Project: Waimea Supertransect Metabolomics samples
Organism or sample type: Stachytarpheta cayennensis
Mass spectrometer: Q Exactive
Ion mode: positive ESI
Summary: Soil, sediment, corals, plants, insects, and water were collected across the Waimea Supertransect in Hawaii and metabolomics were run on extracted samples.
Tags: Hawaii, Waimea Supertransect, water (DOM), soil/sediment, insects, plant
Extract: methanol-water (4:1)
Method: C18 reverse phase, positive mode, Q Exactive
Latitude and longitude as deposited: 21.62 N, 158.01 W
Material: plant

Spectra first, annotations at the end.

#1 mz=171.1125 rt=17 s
84.0812 = 20 <C5H10N+ loss of C3H5NO2>
97.0764 = 23 <C5H9N2+ loss of C3H6O2>
100.1124 = 58 <C6H14N+ loss of C2HNO2>
111.0919 = 21 <C6H11N2+ loss of C2H4O2>
112.0759 = 21 <C6H10NO+ loss of C2H5NO>
126.0911 = 28 <C7H12NO+ loss of CH3NO>
141.1020 = 19 <C7H13N2O+ loss of CH2O>
144.1019 = 23 <C7H14NO2+ loss of HCN>
153.1019 = 34 <C8H13N2O+ loss of H2O>
171.1123 = 100 <precursor>
#2 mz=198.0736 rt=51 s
85.0289 = 6 <C4H5O2+>
127.0391 = 3 <C6H7O3+ loss of CH6NNaO>
145.0494 = 3
152.0681 = 73 <C6H11NNaO2+ loss of CH2O2>
156.9805 = 5
170.0809 = 28
174.9910 = 11
180.0643 = 4
193.0023 = 3
198.0743 = 100 <precursor>
#3 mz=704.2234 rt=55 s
83.0498 = 27 <C5H7O+>
85.0288 = 100 <C4H5O2+>
111.0441 = 18 <C6H7O2+>
127.0391 = 24 <C6H7O3+>
141.0182 = 53 <C6H5O4+>
157.0495 = 13 <C7H9O4+>
171.0647 = 42 <C8H11O4+>
201.0387 = 15 <C8H9O6+>
219.0498 = 78 <C8H11O7+>
287.0758 = 12 <C12H15O8+>
#4 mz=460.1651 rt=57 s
85.0288 = 96 <C4H5O2+>
87.0445 = 83 <C4H7O2+>
97.0287 = 34 <C5H5O2+>
105.0549 = 35 <C4H9O3+>
109.0287 = 9 <C6H5O2+>
127.0390 = 39 <C6H7O3+>
141.0180 = 100 <C6H5O4+>
145.0493 = 98 <C6H9O4+>
159.0291 = 18 <C6H7O5+>
163.0599 = 16 <C6H11O5+>
#5 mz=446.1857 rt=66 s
85.0288 = 100 <C4H5O2+>
91.0395 = 6 <C3H7O3+>
95.0132 = 7 <C5H3O2+>
97.0287 = 38 <C5H5O2+>
109.0284 = 8 <C6H5O2+>
127.0390 = 46 <C6H7O3+>
141.0180 = 100 <C6H5O4+>
145.0493 = 82 <C6H9O4+>
159.0285 = 21 <C6H7O5+>
163.0598 = 15 <C6H11O5+>
#6 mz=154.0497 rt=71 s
111.0316 = 21 <C5H5NO2+•>
126.0549 = 100 <C6H8NO2+ loss of CO>
154.0496 = 74 <precursor>
#7 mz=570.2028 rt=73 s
85.0289 = 98 <C4H5O2+>
97.0288 = 28 <C5H5O2+>
127.0390 = 43 <C6H7O3+>
137.0596 = 97 <C8H9O2+>
141.0181 = 100 <C6H5O4+>
145.0494 = 75 <C6H9O4+>
147.0439 = 31 <C9H7O2+>
159.0289 = 20 <C6H7O5+>
163.0602 = 15 <C6H11O5+>
179.0707 = 26 <C10H11O3+>
#8 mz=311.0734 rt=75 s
113.0595 = 1
149.0207 = 27 <C6H6NaO3+>
185.0416 = 11 <C6H10NaO5+>
311.0732 = 100 <precursor>
#9 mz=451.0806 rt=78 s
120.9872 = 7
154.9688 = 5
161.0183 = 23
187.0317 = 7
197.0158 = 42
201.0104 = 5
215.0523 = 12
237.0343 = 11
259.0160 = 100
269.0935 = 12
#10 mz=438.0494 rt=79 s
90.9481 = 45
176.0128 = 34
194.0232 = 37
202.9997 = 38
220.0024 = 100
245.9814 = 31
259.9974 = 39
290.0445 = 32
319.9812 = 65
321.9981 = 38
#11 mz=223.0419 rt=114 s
91.0547 = 10 <C7H7+>
97.0111 = 8 <C5H5S+>
110.9903 = 9 <C5H3OS+>
123.0264 = 16 <C7H7S+>
135.0263 = 21 <C8H7S+ loss of C3H4O3>
145.0280 = 10 <C9H5O2+ loss of C2H6OS>
163.0210 = 90 <C9H7OS+ loss of C2H4O2>
191.0160 = 100 <C10H7O2S+ loss of CH4O>
205.0496 = 10
223.0419 = 11 <precursor>
#12 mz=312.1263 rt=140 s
115.0755 = 12 <C6H11O2+>
176.1070 = 2 <C11H14NO+>
190.1223 = 14 <C12H16NO+>
191.1302 = 28 <C12H17NO+•>
222.0948 = 7 <C12H16NOS+ loss of C3H6O3>
250.1262 = 2 <C14H20NOS+ loss of CH2O3>
266.1206 = 15 <C14H20NO2S+ loss of CH2O2>
309.9463 = 2
309.9802 = 2
312.1258 = 100 <precursor>
#13 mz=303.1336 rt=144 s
196.0994 = 7
206.0836 = 27 <C14H10N2+•>
211.1223 = 13 <C14H15N2+ loss of C2H4O4>
221.1069 = 13 <C15H13N2+ loss of CH6O4>
224.0954 = 8
239.1174 = 38 <C15H15N2O+ loss of CH2O2 + H2O>
257.1268 = 10
267.1123 = 100 <C16H15N2O2+ loss of 2 H2O>
285.1229 = 79 <C16H17N2O3+ loss of H2O>
303.1347 = 22 <precursor>
#14 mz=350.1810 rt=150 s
79.0547 = 6 <C6H7+>
85.0290 = 7 <C4H5O2+>
90.9769 = 4
91.0548 = 5 <C7H7+>
107.0858 = 66 <C8H11+>
117.0700 = 8 <C9H9+>
125.0961 = 97 <C8H13O+>
135.0803 = 100 <C9H11O+>
153.0909 = 60 <C9H13O2+>
171.1013 = 53 <C9H15O3+>
#15 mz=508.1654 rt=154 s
85.0289 = 100 <C4H5O2+>
97.0287 = 35 <C5H5O2+>
107.0494 = 18 <C7H7O+>
127.0389 = 46 <C6H7O3+>
140.0678 = 8
141.0180 = 98 <C6H5O4+>
145.0493 = 75 <C6H9O4+>
153.0545 = 12 <C8H9O3+>
159.0287 = 14 <C6H7O5+>
163.0600 = 18 <C6H11O5+>
#16 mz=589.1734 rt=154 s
347.0923 = 12
365.1071 = 12 <C14H21O11+>
413.1440 = 13 <C19H25O10+>
503.3448 = 6
589.1744 = 100 <precursor>
#17 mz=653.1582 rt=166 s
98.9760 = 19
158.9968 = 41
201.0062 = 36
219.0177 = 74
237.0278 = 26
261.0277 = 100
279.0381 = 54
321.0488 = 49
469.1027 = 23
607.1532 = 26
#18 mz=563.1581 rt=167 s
158.9969 = 12
163.0754 = 12 <C10H11O2+>
165.0543 = 38 <C9H9O3+>
177.0544 = 17 <C10H9O3+>
191.0703 = 19 <C11H11O3+>
193.0494 = 100 <C10H9O4+>
195.0654 = 12 <C10H11O4+>
207.0650 = 75 <C11H11O4+>
209.0805 = 27 <C11H13O4+>
225.0749 = 29 <C11H13O5+>
#19 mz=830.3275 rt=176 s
149.0595 = 4 <C9H9O2+>
177.0544 = 17 <C10H9O3+>
191.0701 = 4
195.0650 = 11 <C10H11O4+>
209.0806 = 100 <C11H13O4+>
227.0909 = 2
#20 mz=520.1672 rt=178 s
85.0290 = 35 <C4H5O2+>
97.0290 = 12 <C5H5O2+>
127.0389 = 14 <C6H7O3+>
141.0182 = 42 <C6H5O4+>
145.0496 = 32 <C6H9O4+>
147.0439 = 100 <C9H7O2+>
159.0284 = 8 <C6H7O5+>
165.0546 = 40 <C9H9O3+>
177.0546 = 11 <C10H9O3+>
520.1716 = 9 <precursor>

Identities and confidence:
1 (171.1125): Composition C8H15N2O2+; not identified further.
2 (198.0736): Ion C7H13NNaO4+, likely [M+Na]+ of C7H13NO4; structure open. Class: Carboxylic acids and derivatives.
Structure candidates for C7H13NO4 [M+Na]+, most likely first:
- 2-aminoheptanedioic acid, NC(CCCCC(=O)O)C(=O)O: 0.06
- 2-(carboxymethylamino)-3-methylbutanoic acid, CC(C)C(NCC(=O)O)C(=O)O: 0.04
- 2-[[(1R)-1-carboxyethyl]amino]butanoic acid, CCC(NC(C)C(=O)O)C(=O)O: 0.04
- not listed: 0.86
3 (704.2234): Ion C26H42NO21+, likely [M+NH4]+ of C26H38O21; structure open. Class: Organooxygen compounds.
4 (460.1651): Ion C16H30NO14+, likely [M+NH4]+ of C16H26O14; structure open.
5 (446.1857): Ion C16H32NO13+, likely [M+NH4]+ of C16H28O13; structure open.
6 (154.0497): Ion C7H8NO3+, likely [M+H]+ of C7H7NO3; structure open.
Structure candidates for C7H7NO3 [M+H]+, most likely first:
- 2-amino-5-methoxycyclohexa-2,5-diene-1,4-dione, COC1=CC(=O)C(N)=CC1=O: 0.19
- 2-amino-6-methoxycyclohexa-2,5-diene-1,4-dione, COC1=CC(=O)C=C(N)C1=O: 0.11
- 4-amino-5-methoxycyclohexa-3,5-diene-1,2-dione, COC1=CC(=O)C(=O)C=C1N: 0.06
- not listed: 0.64
7 (570.2028): Ion C22H36NO16+, likely [M+NH4]+ of C22H32O16; structure open.
8 (311.0734): Ion C12H16NaO8+, likely [M+Na]+ of C12H16O8; structure open. Class: Organooxygen compounds.
Structure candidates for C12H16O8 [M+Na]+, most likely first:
- Glucosylisomaltol, CC(=O)c1occc1OC1OC(CO)C(O)C(O)C1O: 0.13
- Cc1occc(=O)c1OC1OC(CO)C(O)C(O)C1O: 0.08
- not listed: 0.79
9 (451.0806): Not annotated.
10 (438.0494): Unassigned.
11 (223.0419): Composition C11H11O3S+; not identified further.
12 (312.1263): Formula only (level 4): C15H21NO4S, [M+H]+.
13 (303.1336): Composition C16H19N2O4+; not identified further.
14 (350.1810): Ion C15H28NO8+, likely [M+NH4]+ of C15H24O8; structure open.
Structure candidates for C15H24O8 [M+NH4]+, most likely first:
- CC1(O)CCC2=CCOC(OC3OC(CO)C(O)C(O)C3O)C21: 0.13
- CC1=COC(OC2OC(CO)C(O)C(O)C2O)C2C(O)CCC12: 0.03
- not listed: 0.84
15 (508.1654): Composition C20H30NO14+; not identified further. Class: Organooxygen compounds.
16 (589.1734): Composition C23H34NaO16+; not identified further.
Structure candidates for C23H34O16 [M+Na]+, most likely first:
- 6 inverted exclamation marka-O-, COC(=O)C1=COC(OC2OC(COC3OC(CO)C(O)C(O)C3O)C(O)C(O)C2O)C2C1C(O)C1OC12C: 0.28
- CC=C1C(OC2OC(COC3OC(CO)C(O)C(O)C3O)C(O)C(O)C2O)OC=C(C(=O)OC)C1C(=O)OC: 0.08
- COC(=O)C1=COC(OC2OC(CO)C(O)C(OC3OC(CO)C(O)C(O)C3O)C2O)C2C(CO)=CCC12O: 0.06
- COC(=O)C1=COC(OC2OC(COC3OC(CO)C(O)C(O)C3O)C(O)C(O)C2O)C2C(C)OC(=O)CC12: 0.05
- not listed: 0.53
17 (653.1582): Not annotated.
18 (563.1581): Composition C23H31O16+; not identified further.
19 (830.3275): Ion C34H56NO22+, likely [2M+NH4]+ of C17H26O11; structure open. Class: Prenol lipids. This ion alone may not settle the call.
20 (520.1672): Ion C21H30NO14+, likely [M+NH4]+ of C21H26O14; structure open. Class: Organooxygen compounds.
